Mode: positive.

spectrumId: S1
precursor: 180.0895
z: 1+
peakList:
- {peak_mz: 180.088, intensity: 999, annotation: "C7H10N5O+ (precursor)"}
- {peak_mz: 110.035, intensity: 770, annotation: "C4H4N3O+ (C3H6N2 lost)"}
- {peak_mz: 135.030, intensity: 319, annotation: "C5H3N4O+ (C2H7N lost)"}
- {peak_mz: 46.065, intensity: 208}
- {peak_mz: 137.082, intensity: 188, annotation: "C6H9N4+ (HNCO lost)"}
- {peak_mz: 71.060, intensity: 110, annotation: "C3H7N2+"}
- {peak_mz: 162.077, intensity: 81, annotation: "C7H8N5+ (H2O lost)"}
- {peak_mz: 165.064, intensity: 41}
- {peak_mz: 55.029, intensity: 34, annotation: "C2H3N2+"}
- {peak_mz: 147.053, intensity: 25}
- {peak_mz: 82.040, intensity: 22}
- {peak_mz: 178.074, intensity: 22}
- {peak_mz: 122.060, intensity: 20}
- {peak_mz: 163.063, intensity: 18}
- {peak_mz: 109.061, intensity: 17}
- {peak_mz: 56.049, intensity: 16}
- {peak_mz: 152.107, intensity: 14}
- {peak_mz: 108.041, intensity: 13}
- {peak_mz: 136.036, intensity: 10}
- {peak_mz: 44.050, intensity: 9}
- {peak_mz: 124.049, intensity: 9}
- {peak_mz: 108.080, intensity: 9}
Call: Ion C7H10N5O+, likely [M+H]+ of C7H9N5O; structure open. Likely class: Imidazopyrimidines. (p = 1.00). RT = 469 s.
Ranked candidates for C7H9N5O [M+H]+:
CN(C)c1nc2nc[nH]c2c(=O)[nH]1, p=0.57
none of these, p=0.43

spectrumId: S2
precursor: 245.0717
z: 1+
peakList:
- {peak_mz: 126.012, intensity: 999, annotation: "C4H4N3S+"}
- {peak_mz: 70.028, intensity: 731, annotation: "C3H4NO+"}
- {peak_mz: 125.004, intensity: 567, annotation: "C4H3N3S+•"}
- {peak_mz: 44.979, intensity: 506, annotation: "CHS+"}
- {peak_mz: 42.034, intensity: 503, annotation: "C2H4N+"}
- {peak_mz: 71.990, intensity: 496, annotation: "C2H2NS+"}
- {peak_mz: 99.001, intensity: 490, annotation: "C3H3N2S+"}
- {peak_mz: 55.029, intensity: 429, annotation: "C2H3N2+"}
- {peak_mz: 83.990, intensity: 321, annotation: "C3H2NS+"}
- {peak_mz: 45.033, intensity: 276, annotation: "C2H5O+"}
- {peak_mz: 86.060, intensity: 99, annotation: "C4H8NO+"}
- {peak_mz: 43.028, intensity: 91}
- {peak_mz: 56.979, intensity: 85, annotation: "C2HS+"}
- {peak_mz: 97.992, intensity: 67}
- {peak_mz: 60.044, intensity: 64, annotation: "C2H6NO+"}
- {peak_mz: 44.049, intensity: 58, annotation: "C2H6N+"}
- {peak_mz: 128.007, intensity: 54}
- {peak_mz: 66.021, intensity: 47}
- {peak_mz: 70.065, intensity: 41, annotation: "C4H8N+"}
- {peak_mz: 82.984, intensity: 26}
- {peak_mz: 88.037, intensity: 26}
- {peak_mz: 84.080, intensity: 25}
Call: Ion C8H13N4O3S+, likely [M+H]+ of C8H12N4O3S; structure open. (p = 0.95). RT = 353 s.
Ranked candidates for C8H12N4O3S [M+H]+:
CON=C(C(=O)NCCO)c1csc(N)n1, p=0.46
none of these, p=0.54

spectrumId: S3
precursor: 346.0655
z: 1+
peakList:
- {peak_mz: 201.045, intensity: 999, annotation: "C6H9N4O2S+"}
- {peak_mz: 346.064, intensity: 727, annotation: "C11H16N5O4S2+ (precursor)"}
- {peak_mz: 299.027, intensity: 435, annotation: "C10H11N4O3S2+ (CH5NO lost)"}
- {peak_mz: 255.037, intensity: 260, annotation: "C9H11N4OS2+ (C2H5NO3 lost)"}
- {peak_mz: 143.027, intensity: 157, annotation: "C5H7N2OS+"}
- {peak_mz: 328.054, intensity: 144, annotation: "C11H14N5O3S2+ (H2O lost)"}
- {peak_mz: 126.012, intensity: 140, annotation: "C4H4N3S+"}
- {peak_mz: 102.037, intensity: 99, annotation: "C4H8NS+"}
- {peak_mz: 268.087, intensity: 90, annotation: "C10H14N5O2S+ (CH2O2S lost)"}
- {peak_mz: 100.022, intensity: 29}
- {peak_mz: 146.027, intensity: 29}
- {peak_mz: 111.055, intensity: 26}
- {peak_mz: 196.052, intensity: 21}
- {peak_mz: 302.074, intensity: 19}
- {peak_mz: 85.039, intensity: 16}
- {peak_mz: 237.024, intensity: 16}
- {peak_mz: 171.022, intensity: 15}
- {peak_mz: 189.033, intensity: 15}
- {peak_mz: 156.025, intensity: 14}
- {peak_mz: 300.060, intensity: 13}
- {peak_mz: 83.058, intensity: 13}
- {peak_mz: 145.044, intensity: 13}
Call: Ion C11H16N5O4S2+, likely [M+H]+ of C11H15N5O4S2; structure open. (p = 0.91). RT = 470 s

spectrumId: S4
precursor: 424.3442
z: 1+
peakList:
- {peak_mz: 85.028, intensity: 999, annotation: "C4H5O2+"}
- {peak_mz: 60.080, intensity: 141, annotation: "C3H10N+"}
- {peak_mz: 69.069, intensity: 118, annotation: "C5H9+"}
- {peak_mz: 55.054, intensity: 111, annotation: "C4H7+"}
- {peak_mz: 81.070, intensity: 55, annotation: "C6H9+"}
- {peak_mz: 83.085, intensity: 53, annotation: "C6H11+"}
- {peak_mz: 57.033, intensity: 45, annotation: "C3H5O+"}
- {peak_mz: 95.086, intensity: 37}
- {peak_mz: 144.102, intensity: 35}
- {peak_mz: 93.069, intensity: 32}
- {peak_mz: 57.070, intensity: 27}
- {peak_mz: 67.054, intensity: 27}
- {peak_mz: 107.085, intensity: 25}
- {peak_mz: 43.053, intensity: 22}
- {peak_mz: 97.065, intensity: 22}
- {peak_mz: 84.079, intensity: 18}
- {peak_mz: 99.079, intensity: 18}
- {peak_mz: 85.065, intensity: 18}
- {peak_mz: 124.040, intensity: 18}
- {peak_mz: 123.117, intensity: 18}
- {peak_mz: 98.107, intensity: 17}
- {peak_mz: 97.100, intensity: 17}
Call: Ion formula C25H46NO4+; adduct and structure open. (p = 1.00). RT = 243 s

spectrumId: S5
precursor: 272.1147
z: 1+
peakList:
- {peak_mz: 110.060, intensity: 999, annotation: "C6H8NO+"}
- {peak_mz: 85.028, intensity: 136, annotation: "C4H5O2+"}
- {peak_mz: 145.049, intensity: 110, annotation: "C6H9O4+"}
- {peak_mz: 272.118, intensity: 98}
- {peak_mz: 134.058, intensity: 48}
- {peak_mz: 127.038, intensity: 46}
- {peak_mz: 254.102, intensity: 36}
- {peak_mz: 152.070, intensity: 33}
- {peak_mz: 97.029, intensity: 24}
- {peak_mz: 61.029, intensity: 21}
- {peak_mz: 99.044, intensity: 19}
- {peak_mz: 91.038, intensity: 17}
- {peak_mz: 176.070, intensity: 16}
- {peak_mz: 69.033, intensity: 11}
- {peak_mz: 73.030, intensity: 11}
Call: Ion C12H18NO6+, likely [M+H]+ of C12H17NO6; structure open. (p = 0.88). RT = 544 s.
Ranked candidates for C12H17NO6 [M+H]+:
P-aminophenyl-alpha-galactopyranoside, Nc1ccc(OC2OC(CO)C(O)C(O)C2O)cc1, p=0.13
none of these, p=0.87

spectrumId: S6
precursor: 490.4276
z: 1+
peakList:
- {peak_mz: 165.090, intensity: 999, annotation: "C10H13O2+"}
- {peak_mz: 207.101, intensity: 672, annotation: "C12H15O3+"}
- {peak_mz: 57.069, intensity: 234, annotation: "C4H9+"}
- {peak_mz: 83.085, intensity: 212, annotation: "C6H11+"}
- {peak_mz: 147.081, intensity: 170, annotation: "C10H11O+"}
- {peak_mz: 71.085, intensity: 160, annotation: "C5H11+"}
- {peak_mz: 69.071, intensity: 152, annotation: "C5H9+"}
- {peak_mz: 97.101, intensity: 129, annotation: "C7H13+"}
- {peak_mz: 43.053, intensity: 114, annotation: "C3H7+"}
- {peak_mz: 55.053, intensity: 101, annotation: "C4H7+"}
- {peak_mz: 70.063, intensity: 82}
- {peak_mz: 212.094, intensity: 79}
- {peak_mz: 41.037, intensity: 61}
- {peak_mz: 137.096, intensity: 58, annotation: "C9H13O+"}
- {peak_mz: 148.114, intensity: 52}
- {peak_mz: 85.099, intensity: 49}
- {peak_mz: 153.090, intensity: 48, annotation: "C9H13O2+"}
- {peak_mz: 149.096, intensity: 47, annotation: "C10H13O+"}
- {peak_mz: 81.069, intensity: 44, annotation: "C6H9+"}
- {peak_mz: 135.081, intensity: 44, annotation: "C9H11O+"}
- {peak_mz: 91.052, intensity: 40}
- {peak_mz: 189.124, intensity: 34}
Call: Ion formula C31H56NO3+; adduct and structure open. Likely class: Prenol lipids. (p = 1.00). RT = 296 s

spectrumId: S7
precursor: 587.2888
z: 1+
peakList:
- {peak_mz: 587.286, intensity: 999, annotation: "C33H39N4O6+ (precursor)"}
- {peak_mz: 343.165, intensity: 410, annotation: "C19H23N2O4+"}
- {peak_mz: 465.225, intensity: 118, annotation: "C26H31N3O5+•"}
- {peak_mz: 464.218, intensity: 75, annotation: "C26H30N3O5+"}
- {peak_mz: 299.138, intensity: 34, annotation: "C17H19N2O3+"}
- {peak_mz: 301.153, intensity: 27, annotation: "C17H21N2O3+"}
- {peak_mz: 344.168, intensity: 10}
- {peak_mz: 466.231, intensity: 7}
Call: Ion C33H39N4O6+, likely [M+H]+ of C33H38N4O6; structure open. (p = 0.94). RT = 245 s.
Ranked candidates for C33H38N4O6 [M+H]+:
C=CC1=C(C)C(Cc2[nH]c(C=C3N=C(CC4NC(=O)C(C)=C4C=C)C(C)=C3CCC(=O)O)c(CCC(=O)O)c2C)NC1=O (in silico), p=0.13
none of these, p=0.87

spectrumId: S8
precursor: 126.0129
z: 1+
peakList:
- {peak_mz: 126.012, intensity: 999, annotation: "C4H4N3S+ (precursor)"}
- {peak_mz: 99.001, intensity: 278, annotation: "C3H3N2S+ (HCN lost)"}
- {peak_mz: 71.990, intensity: 149, annotation: "C2H2NS+ (C2H2N2 lost)"}
- {peak_mz: 44.979, intensity: 91, annotation: "CHS+ (C3H3N3 lost)"}
- {peak_mz: 55.029, intensity: 85, annotation: "C2H3N2+ (C2HNS lost)"}
- {peak_mz: 83.990, intensity: 58, annotation: "C3H2NS+ (CH2N2 lost)"}
- {peak_mz: 108.045, intensity: 27}
- {peak_mz: 109.076, intensity: 22}
- {peak_mz: 53.038, intensity: 18}
- {peak_mz: 43.028, intensity: 12}
- {peak_mz: 56.979, intensity: 8}
- {peak_mz: 55.052, intensity: 8}
- {peak_mz: 70.027, intensity: 7}
- {peak_mz: 44.049, intensity: 6}
- {peak_mz: 69.058, intensity: 5}
- {peak_mz: 96.045, intensity: 5}
Call: Ion formula C4H4N3S+; adduct and structure open. (p = 0.95). RT = 440 s

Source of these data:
Organism or sample type: Mus musculus
Acquired on: Agilent 6545 series quadrupole
Run details: strain: C57BL/6; mouse group: C; time: day 6; material: feces
Project: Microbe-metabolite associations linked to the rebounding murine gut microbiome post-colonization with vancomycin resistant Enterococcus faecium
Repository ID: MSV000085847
